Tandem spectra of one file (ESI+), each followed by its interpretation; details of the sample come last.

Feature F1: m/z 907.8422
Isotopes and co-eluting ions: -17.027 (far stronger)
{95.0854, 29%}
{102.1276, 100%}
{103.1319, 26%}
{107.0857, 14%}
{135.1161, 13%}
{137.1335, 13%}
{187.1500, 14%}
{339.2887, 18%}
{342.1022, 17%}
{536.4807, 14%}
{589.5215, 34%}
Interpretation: Ion formula C56H111N2O6+; adduct and structure open. Another ion of the same compound would help confirm this. Observed at 1244 s. CE 30.
Peaks: m/z 95.0854 C7H11+; m/z 102.1276 C6H16N+; m/z 107.0857 C8H11+; m/z 135.1161 C10H15+; m/z 339.2887 C21H39O3+

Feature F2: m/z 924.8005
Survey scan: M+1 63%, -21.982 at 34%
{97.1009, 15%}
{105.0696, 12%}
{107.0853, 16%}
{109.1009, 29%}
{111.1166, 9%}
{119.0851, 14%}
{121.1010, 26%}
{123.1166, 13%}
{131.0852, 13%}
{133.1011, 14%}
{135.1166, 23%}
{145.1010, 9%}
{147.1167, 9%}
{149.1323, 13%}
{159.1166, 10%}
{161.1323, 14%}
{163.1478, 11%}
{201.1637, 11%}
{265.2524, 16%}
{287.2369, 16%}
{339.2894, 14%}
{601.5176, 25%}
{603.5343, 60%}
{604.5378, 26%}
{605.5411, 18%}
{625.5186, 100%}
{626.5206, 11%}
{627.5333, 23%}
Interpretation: Lipid: TG 56:6 (C59H102O6, [M+NH4]+). Only the total of carbons and double bonds is known. Observed at 1249 s. CE 30.
Peaks: m/z 97.1009 C7H13+; m/z 105.0696 C8H9+; m/z 107.0853 C8H11+; m/z 109.1009 C8H13+; m/z 111.1166 C8H15+; m/z 119.0851 C9H11+; m/z 121.1010 C9H13+; m/z 123.1166 C9H15+; m/z 131.0852 C10H11+; m/z 133.1011 C10H13+; m/z 135.1166 C10H15+; m/z 145.1010 C11H13+; m/z 147.1167 C11H15+; m/z 149.1323 C11H17+; m/z 159.1166 C12H15+; m/z 161.1323 C12H17+; m/z 163.1478 C12H19+; m/z 201.1637 C15H21+; m/z 265.2524 C18H33O+; m/z 287.2369 C20H31O+; m/z 339.2894 C21H39O3+; m/z 601.5176 C39H69O4+; m/z 603.5343 C39H71O4+; m/z 625.5186 C41H69O4+; m/z 627.5333 C41H71O4+

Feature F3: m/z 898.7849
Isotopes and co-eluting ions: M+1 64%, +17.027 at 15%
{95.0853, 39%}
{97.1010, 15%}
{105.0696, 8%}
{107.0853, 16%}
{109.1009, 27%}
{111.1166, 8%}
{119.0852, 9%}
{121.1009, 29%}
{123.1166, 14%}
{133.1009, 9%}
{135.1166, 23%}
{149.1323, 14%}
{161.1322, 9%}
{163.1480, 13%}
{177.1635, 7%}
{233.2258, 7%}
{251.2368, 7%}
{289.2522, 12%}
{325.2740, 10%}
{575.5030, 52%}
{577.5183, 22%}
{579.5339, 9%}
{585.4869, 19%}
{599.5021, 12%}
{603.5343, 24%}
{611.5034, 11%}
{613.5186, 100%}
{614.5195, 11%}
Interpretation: Level 3: TG 54:5 | C57H100O6 | [M+NH4]+. Only the total of carbons and double bonds is known. Observed at 1252 s. CE 30.
Peaks: m/z 95.0853 C7H11+; m/z 97.1010 C7H13+; m/z 105.0696 C8H9+; m/z 107.0853 C8H11+; m/z 109.1009 C8H13+; m/z 111.1166 C8H15+; m/z 119.0852 C9H11+; m/z 121.1009 C9H13+; m/z 123.1166 C9H15+; m/z 133.1009 C10H13+; m/z 135.1166 C10H15+; m/z 149.1323 C11H17+; m/z 161.1322 C12H17+; m/z 163.1480 C12H19+; m/z 177.1635 C13H21+; m/z 233.2258 C17H29+; m/z 251.2368 C17H31O+; m/z 289.2522 C20H33O+; m/z 325.2740 C20H37O3+; m/z 575.5030 C37H67O4+; m/z 577.5183 C37H69O4+; m/z 579.5339 C37H71O4+; m/z 585.4869 C38H65O4+; m/z 599.5021 C39H67O4+; m/z 603.5343 C39H71O4+; m/z 611.5034 C40H67O4+; m/z 613.5186 C40H69O4+

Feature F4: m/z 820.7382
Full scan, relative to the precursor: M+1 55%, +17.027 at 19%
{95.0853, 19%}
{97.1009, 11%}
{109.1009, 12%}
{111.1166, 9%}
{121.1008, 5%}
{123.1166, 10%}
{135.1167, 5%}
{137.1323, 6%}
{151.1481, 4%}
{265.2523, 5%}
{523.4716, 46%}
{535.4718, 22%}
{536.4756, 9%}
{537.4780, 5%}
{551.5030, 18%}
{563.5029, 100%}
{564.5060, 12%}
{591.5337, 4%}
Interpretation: Tentative composition C51H98NO6+. Observed at 1252 s. CE 30.
Peaks: m/z 95.0853 C7H11+; m/z 97.1009 C7H13+; m/z 109.1009 C8H13+; m/z 111.1166 C8H15+; m/z 121.1008 C9H13+; m/z 123.1166 C9H15+; m/z 135.1167 C10H15+; m/z 137.1323 C10H17+; m/z 151.1481 C11H19+; m/z 265.2523 C18H33O+; m/z 523.4716 C33H63O4+; m/z 535.4718 C34H63O4+; m/z 551.5030 C35H67O4+; m/z 563.5029 C36H67O4+; m/z 591.5337 C38H71O4+

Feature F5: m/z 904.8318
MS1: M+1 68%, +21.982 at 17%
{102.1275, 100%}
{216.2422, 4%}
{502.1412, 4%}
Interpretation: Ion formula C57H110NO6+; adduct and structure open. Observed at 1252 s. CE 30.

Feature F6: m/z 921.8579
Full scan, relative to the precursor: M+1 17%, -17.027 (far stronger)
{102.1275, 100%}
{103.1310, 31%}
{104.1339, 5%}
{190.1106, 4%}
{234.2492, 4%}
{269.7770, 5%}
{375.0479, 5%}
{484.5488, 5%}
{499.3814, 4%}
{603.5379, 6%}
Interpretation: Ion formula C57H113N2O6+; adduct and structure open. Another ion of the same compound would help confirm this. Observed at 1254 s. CE 30.
Peaks: m/z 102.1275 C6H16N+

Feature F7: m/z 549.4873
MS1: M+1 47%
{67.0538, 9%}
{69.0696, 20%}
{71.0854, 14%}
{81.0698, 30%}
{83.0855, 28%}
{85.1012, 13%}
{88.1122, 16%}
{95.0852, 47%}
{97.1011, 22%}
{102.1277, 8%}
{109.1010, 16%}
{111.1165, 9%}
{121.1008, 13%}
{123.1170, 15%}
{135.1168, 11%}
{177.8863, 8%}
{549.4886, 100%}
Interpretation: Ion formula C35H65O4+; adduct and structure open. Observed at 1255 s. CE 30.
Peaks: m/z 67.0538 C5H7+; m/z 69.0696 C5H9+; m/z 71.0854 C5H11+; m/z 81.0698 C6H9+; m/z 83.0855 C6H11+; m/z 85.1012 C6H13+; m/z 95.0852 C7H11+; m/z 97.1011 C7H13+; m/z 109.1010 C8H13+; m/z 111.1165 C8H15+; m/z 121.1008 C9H13+; m/z 123.1170 C9H15+; m/z 135.1168 C10H15+; m/z 549.4886 C35H65O4+ precursor

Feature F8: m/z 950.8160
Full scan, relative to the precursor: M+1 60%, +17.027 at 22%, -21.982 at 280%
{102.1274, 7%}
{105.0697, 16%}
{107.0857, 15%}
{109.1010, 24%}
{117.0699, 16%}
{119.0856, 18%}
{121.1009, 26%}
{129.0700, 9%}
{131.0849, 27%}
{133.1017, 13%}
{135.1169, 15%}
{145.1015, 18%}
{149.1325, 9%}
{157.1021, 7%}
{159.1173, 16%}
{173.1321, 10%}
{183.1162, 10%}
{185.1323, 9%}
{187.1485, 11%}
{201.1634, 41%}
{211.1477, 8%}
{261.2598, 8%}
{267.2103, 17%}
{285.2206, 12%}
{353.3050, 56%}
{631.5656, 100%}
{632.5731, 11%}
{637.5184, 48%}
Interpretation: Ion C61H108NO6+, likely [M+NH4]+ of C61H104O6; structure open. Class: Glycerolipids. Observed at 1261 s. CE 30.
Peaks: m/z 105.0697 C8H9+; m/z 107.0857 C8H11+; m/z 109.1010 C8H13+; m/z 117.0699 C9H9+; m/z 119.0856 C9H11+; m/z 121.1009 C9H13+; m/z 129.0700 C10H9+; m/z 131.0849 C10H11+; m/z 133.1017 C10H13+; m/z 135.1169 C10H15+; m/z 145.1015 C11H13+; m/z 149.1325 C11H17+; m/z 159.1173 C12H15+; m/z 173.1321 C13H17+; m/z 183.1162 C14H15+; m/z 185.1323 C14H17+; m/z 187.1485 C14H19+; m/z 201.1634 C15H21+; m/z 211.1477 C16H19+; m/z 267.2103 C20H27+; m/z 285.2206 C20H29O+; m/z 353.3050 C22H41O3+; m/z 631.5656 C41H75O4+; m/z 632.5731 C41H76O4+•; m/z 637.5184 C42H69O4+

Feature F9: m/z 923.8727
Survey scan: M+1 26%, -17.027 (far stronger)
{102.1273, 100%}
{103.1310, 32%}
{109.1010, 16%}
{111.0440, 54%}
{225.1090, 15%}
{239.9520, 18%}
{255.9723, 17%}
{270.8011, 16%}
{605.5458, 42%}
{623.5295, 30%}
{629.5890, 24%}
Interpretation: Ion formula C57H115N2O6+; adduct and structure open. Another ion of the same compound would help confirm this. Observed at 1263 s. CE 30.
Peaks: m/z 102.1273 C6H16N+; m/z 109.1010 C8H13+; m/z 111.0440 C6H7O2+; m/z 605.5458 C34H73N2O6+

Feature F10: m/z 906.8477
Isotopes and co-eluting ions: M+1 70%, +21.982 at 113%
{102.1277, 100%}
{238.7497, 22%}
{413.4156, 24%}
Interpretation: Ion formula C57H112NO6+; adduct and structure open. Observed at 1264 s. CE 30.

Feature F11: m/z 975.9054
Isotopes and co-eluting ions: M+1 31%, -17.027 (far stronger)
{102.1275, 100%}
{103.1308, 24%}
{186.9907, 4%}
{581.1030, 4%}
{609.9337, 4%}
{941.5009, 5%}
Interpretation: Ion formula C61H119N2O6+; adduct and structure open. Another ion of the same compound would help confirm this. Observed at 1265 s. CE 30.
Peaks: m/z 102.1275 C6H16N+

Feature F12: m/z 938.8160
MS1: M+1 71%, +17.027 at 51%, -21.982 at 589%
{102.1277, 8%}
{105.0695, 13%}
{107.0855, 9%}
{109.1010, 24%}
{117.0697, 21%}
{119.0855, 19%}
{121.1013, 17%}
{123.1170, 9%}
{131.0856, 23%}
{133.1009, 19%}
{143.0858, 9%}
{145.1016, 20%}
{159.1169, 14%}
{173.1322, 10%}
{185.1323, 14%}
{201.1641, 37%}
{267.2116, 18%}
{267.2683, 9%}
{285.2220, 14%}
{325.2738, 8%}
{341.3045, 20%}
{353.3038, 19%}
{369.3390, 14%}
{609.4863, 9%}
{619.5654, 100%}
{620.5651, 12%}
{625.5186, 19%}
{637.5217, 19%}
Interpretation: Ion C60H108NO6+, likely [M+NH4]+ of C60H104O6; structure open. Class: Glycerolipids. Observed at 1269 s. CE 30.
Peaks: m/z 105.0695 C8H9+; m/z 107.0855 C8H11+; m/z 109.1010 C8H13+; m/z 117.0697 C9H9+; m/z 119.0855 C9H11+; m/z 121.1013 C9H13+; m/z 123.1170 C9H15+; m/z 131.0856 C10H11+; m/z 133.1009 C10H13+; m/z 143.0858 C11H11+; m/z 145.1016 C11H13+; m/z 159.1169 C12H15+; m/z 173.1322 C13H17+; m/z 185.1323 C14H17+; m/z 201.1641 C15H21+; m/z 267.2683 C18H35O+; m/z 325.2738 C20H37O3+; m/z 341.3045 C21H41O3+; m/z 353.3038 C22H41O3+; m/z 369.3390 C26H43N+•; m/z 609.4863 C40H65O4+; m/z 619.5654 C40H75O4+; m/z 625.5186 C41H69O4+

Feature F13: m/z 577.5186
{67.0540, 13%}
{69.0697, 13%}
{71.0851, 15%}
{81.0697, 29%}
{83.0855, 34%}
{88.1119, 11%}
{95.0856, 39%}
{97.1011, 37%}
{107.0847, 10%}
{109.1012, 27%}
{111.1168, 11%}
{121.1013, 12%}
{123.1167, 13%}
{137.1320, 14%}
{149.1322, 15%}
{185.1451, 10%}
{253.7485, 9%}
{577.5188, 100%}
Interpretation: Ion formula C37H69O4+; adduct and structure open. Class: Glycerolipids. Observed at 1269 s. CE 30.
Peaks: m/z 67.0540 C5H7+; m/z 69.0697 C5H9+; m/z 71.0851 C5H11+; m/z 81.0697 C6H9+; m/z 83.0855 C6H11+; m/z 95.0856 C7H11+; m/z 97.1011 C7H13+; m/z 107.0847 C8H11+; m/z 109.1012 C8H13+; m/z 111.1168 C8H15+; m/z 121.1013 C9H13+; m/z 123.1167 C9H15+; m/z 137.1320 C10H17+; m/z 149.1322 C11H17+; m/z 577.5188 C37H69O4+ precursor

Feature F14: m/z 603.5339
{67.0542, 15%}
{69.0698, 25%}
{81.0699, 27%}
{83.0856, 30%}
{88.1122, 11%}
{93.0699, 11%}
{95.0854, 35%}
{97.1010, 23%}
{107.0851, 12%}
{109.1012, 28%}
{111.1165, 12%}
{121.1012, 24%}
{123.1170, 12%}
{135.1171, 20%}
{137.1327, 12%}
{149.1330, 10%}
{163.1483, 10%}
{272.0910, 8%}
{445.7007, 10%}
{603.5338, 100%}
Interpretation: Ion C39H71O4+, likely [M+H-H2O]+ of C39H72O5; structure open. Class: Glycerolipids. Observed at 1273 s. CE 30.
Peaks: m/z 67.0542 C5H7+; m/z 69.0698 C5H9+; m/z 81.0699 C6H9+; m/z 83.0856 C6H11+; m/z 93.0699 C7H9+; m/z 95.0854 C7H11+; m/z 97.1010 C7H13+; m/z 107.0851 C8H11+; m/z 109.1012 C8H13+; m/z 111.1165 C8H15+; m/z 121.1012 C9H13+; m/z 123.1170 C9H15+; m/z 135.1171 C10H15+; m/z 137.1327 C10H17+; m/z 149.1330 C11H17+; m/z 163.1483 C12H19+; m/z 603.5338 C39H71O4+ precursor

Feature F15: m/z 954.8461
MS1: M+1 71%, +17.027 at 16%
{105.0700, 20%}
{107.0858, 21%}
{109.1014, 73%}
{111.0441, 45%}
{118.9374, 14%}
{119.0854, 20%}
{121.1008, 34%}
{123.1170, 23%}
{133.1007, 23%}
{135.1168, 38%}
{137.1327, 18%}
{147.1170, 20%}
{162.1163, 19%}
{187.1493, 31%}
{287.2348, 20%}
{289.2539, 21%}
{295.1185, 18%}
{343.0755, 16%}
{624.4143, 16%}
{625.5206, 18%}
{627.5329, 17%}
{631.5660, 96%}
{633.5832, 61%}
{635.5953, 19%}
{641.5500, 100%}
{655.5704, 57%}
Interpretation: Ion formula C61H112NO6+; adduct and structure open. Class: Glycerolipids. Observed at 1274 s. CE 30.
Peaks: m/z 105.0700 C8H9+; m/z 107.0858 C8H11+; m/z 109.1014 C8H13+; m/z 111.0441 C6H7O2+; m/z 119.0854 C9H11+; m/z 121.1008 C9H13+; m/z 123.1170 C9H15+; m/z 133.1007 C10H13+; m/z 135.1168 C10H15+; m/z 137.1327 C10H17+; m/z 147.1170 C11H15+; m/z 627.5329 C41H71O4+; m/z 631.5660 C41H75O4+; m/z 633.5832 C44H75NO+•; m/z 635.5953 C41H79O4+; m/z 641.5500 C42H73O4+

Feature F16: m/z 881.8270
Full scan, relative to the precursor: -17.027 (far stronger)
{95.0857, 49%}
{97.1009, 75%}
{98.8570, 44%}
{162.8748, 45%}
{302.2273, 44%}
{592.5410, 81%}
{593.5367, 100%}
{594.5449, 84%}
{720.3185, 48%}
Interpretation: Ion formula C54H109N2O6+; adduct and structure open. Another ion of the same compound would help confirm this. Observed at 1274 s. CE 30.
Peaks: m/z 95.0857 C7H11+; m/z 97.1009 C7H13+; m/z 594.5449 C37H72NO4+

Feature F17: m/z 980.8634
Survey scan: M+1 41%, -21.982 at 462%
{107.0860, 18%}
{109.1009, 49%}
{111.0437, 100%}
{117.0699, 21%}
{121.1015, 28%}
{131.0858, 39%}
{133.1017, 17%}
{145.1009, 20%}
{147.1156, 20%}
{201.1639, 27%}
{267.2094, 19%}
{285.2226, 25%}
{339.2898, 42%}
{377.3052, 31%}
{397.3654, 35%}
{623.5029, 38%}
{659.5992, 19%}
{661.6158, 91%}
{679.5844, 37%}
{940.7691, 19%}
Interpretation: Ion formula C63H114NO6+; adduct and structure open. Observed at 1278 s. CE 30.
Peaks: m/z 107.0860 C8H11+; m/z 109.1009 C8H13+; m/z 111.0437 C6H7O2+; m/z 117.0699 C9H9+; m/z 121.1015 C9H13+; m/z 131.0858 C10H11+; m/z 133.1017 C10H13+; m/z 145.1009 C11H13+; m/z 147.1156 C11H15+; m/z 201.1639 C15H21+; m/z 267.2094 C20H27+; m/z 377.3052 C24H41O3+; m/z 623.5029 C41H67O4+; m/z 659.5992 C46H77NO+•; m/z 661.6158 C46H79NO+•; m/z 679.5844 C42H79O6+

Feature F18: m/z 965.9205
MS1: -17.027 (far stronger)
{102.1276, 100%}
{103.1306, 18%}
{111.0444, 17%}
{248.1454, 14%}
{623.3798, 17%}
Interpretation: Ion formula C60H121N2O6+; adduct and structure open. Another ion of the same compound would help confirm this. Observed at 1280 s. CE 30.
Peaks: m/z 102.1276 C6H16N+; m/z 111.0444 C6H7O2+

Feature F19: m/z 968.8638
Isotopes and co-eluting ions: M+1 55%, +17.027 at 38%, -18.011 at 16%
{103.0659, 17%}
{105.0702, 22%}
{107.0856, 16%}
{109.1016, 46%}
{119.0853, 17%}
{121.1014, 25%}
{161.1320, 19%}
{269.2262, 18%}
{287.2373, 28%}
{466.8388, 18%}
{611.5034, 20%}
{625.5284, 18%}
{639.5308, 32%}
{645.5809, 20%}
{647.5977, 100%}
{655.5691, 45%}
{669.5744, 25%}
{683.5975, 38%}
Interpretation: [M+NH4]+ of TG 59:5, C62H110O6 (rule-based lipid annotation). Observed at 1281 s. CE 30.
Peaks: m/z 105.0702 C8H9+; m/z 107.0856 C8H11+; m/z 109.1016 C8H13+; m/z 119.0853 C9H11+; m/z 121.1014 C9H13+; m/z 161.1320 C12H17+; m/z 269.2262 C20H29+; m/z 287.2373 C20H31O+; m/z 611.5034 C40H67O4+; m/z 645.5809 C42H77O4+; m/z 647.5977 C42H79O4+; m/z 683.5975 C45H79O4+

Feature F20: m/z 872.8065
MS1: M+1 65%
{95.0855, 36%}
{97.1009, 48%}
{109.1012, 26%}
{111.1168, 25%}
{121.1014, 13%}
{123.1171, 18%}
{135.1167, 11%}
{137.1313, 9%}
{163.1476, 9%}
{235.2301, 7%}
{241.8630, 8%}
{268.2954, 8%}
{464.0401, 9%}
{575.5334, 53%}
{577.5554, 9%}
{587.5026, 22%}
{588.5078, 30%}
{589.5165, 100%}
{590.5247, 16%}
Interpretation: Ion C56H106NO5+, likely [M+NH4]+ of C56H102O5; structure open. Class: Glycerolipids. Observed at 1282 s. CE 30.
Peaks: m/z 95.0855 C7H11+; m/z 97.1009 C7H13+; m/z 109.1012 C8H13+; m/z 111.1168 C8H15+; m/z 121.1014 C9H13+; m/z 123.1171 C9H15+; m/z 135.1167 C10H15+; m/z 137.1313 C10H17+; m/z 163.1476 C12H19+; m/z 577.5554 C38H73O3+; m/z 587.5026 C38H67O4+; m/z 589.5165 C38H69O4+; m/z 590.5247 C38H70O4+•

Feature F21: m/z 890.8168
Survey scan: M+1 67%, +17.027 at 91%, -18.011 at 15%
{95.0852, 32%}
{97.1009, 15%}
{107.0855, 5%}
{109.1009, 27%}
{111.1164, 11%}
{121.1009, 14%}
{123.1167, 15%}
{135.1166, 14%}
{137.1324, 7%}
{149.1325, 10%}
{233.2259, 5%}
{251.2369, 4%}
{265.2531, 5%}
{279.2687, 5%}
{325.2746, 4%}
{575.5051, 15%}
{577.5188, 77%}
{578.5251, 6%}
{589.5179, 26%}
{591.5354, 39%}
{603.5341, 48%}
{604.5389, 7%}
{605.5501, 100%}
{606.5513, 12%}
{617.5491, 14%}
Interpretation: [M+NH4]+ of TG 53:2, C56H104O6 (rule-based lipid annotation). Sum composition; the individual chains are not resolved. Observed at 1284 s. CE 30.
Peaks: m/z 95.0852 C7H11+; m/z 97.1009 C7H13+; m/z 107.0855 C8H11+; m/z 109.1009 C8H13+; m/z 111.1164 C8H15+; m/z 121.1009 C9H13+; m/z 123.1167 C9H15+; m/z 135.1166 C10H15+; m/z 137.1324 C10H17+; m/z 149.1325 C11H17+; m/z 233.2259 C17H29+; m/z 251.2369 C17H31O+; m/z 577.5188 C37H69O4+; m/z 589.5179 C38H69O4+; m/z 603.5341 C39H71O4+; m/z 605.5501 C39H73O4+; m/z 617.5491 C40H73O4+

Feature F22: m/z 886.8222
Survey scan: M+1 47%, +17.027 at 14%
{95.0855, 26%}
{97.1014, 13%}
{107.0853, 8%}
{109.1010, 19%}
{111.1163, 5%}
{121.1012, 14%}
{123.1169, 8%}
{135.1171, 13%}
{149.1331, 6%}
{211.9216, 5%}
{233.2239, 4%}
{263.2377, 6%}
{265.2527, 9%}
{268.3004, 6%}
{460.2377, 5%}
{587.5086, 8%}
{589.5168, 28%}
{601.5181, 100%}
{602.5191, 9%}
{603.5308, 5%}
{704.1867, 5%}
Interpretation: Ion C57H108NO5+, likely [M+NH4]+ of C57H104O5; structure open. Class: Glycerolipids. Observed at 1284 s. CE 30.
Peaks: m/z 95.0855 C7H11+; m/z 97.1014 C7H13+; m/z 107.0853 C8H11+; m/z 109.1010 C8H13+; m/z 111.1163 C8H15+; m/z 121.1012 C9H13+; m/z 123.1169 C9H15+; m/z 135.1171 C10H15+; m/z 149.1331 C11H17+; m/z 265.2527 C18H33O+; m/z 589.5168 C38H69O4+; m/z 601.5181 C39H69O4+

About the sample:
Sample origin: Caenorhabditis elegans
Instrument: Thermo Orbitrap ID-X Tribrid
Time: day 1 adult
Material: whole worms (day 1 adults)
Genotype: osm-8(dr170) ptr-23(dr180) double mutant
Medium: NGM plates with OP50, 51 mM NaCl
Method: positive mode lipidomics, C18
Sample: sample source: C.Elegans tissue
Data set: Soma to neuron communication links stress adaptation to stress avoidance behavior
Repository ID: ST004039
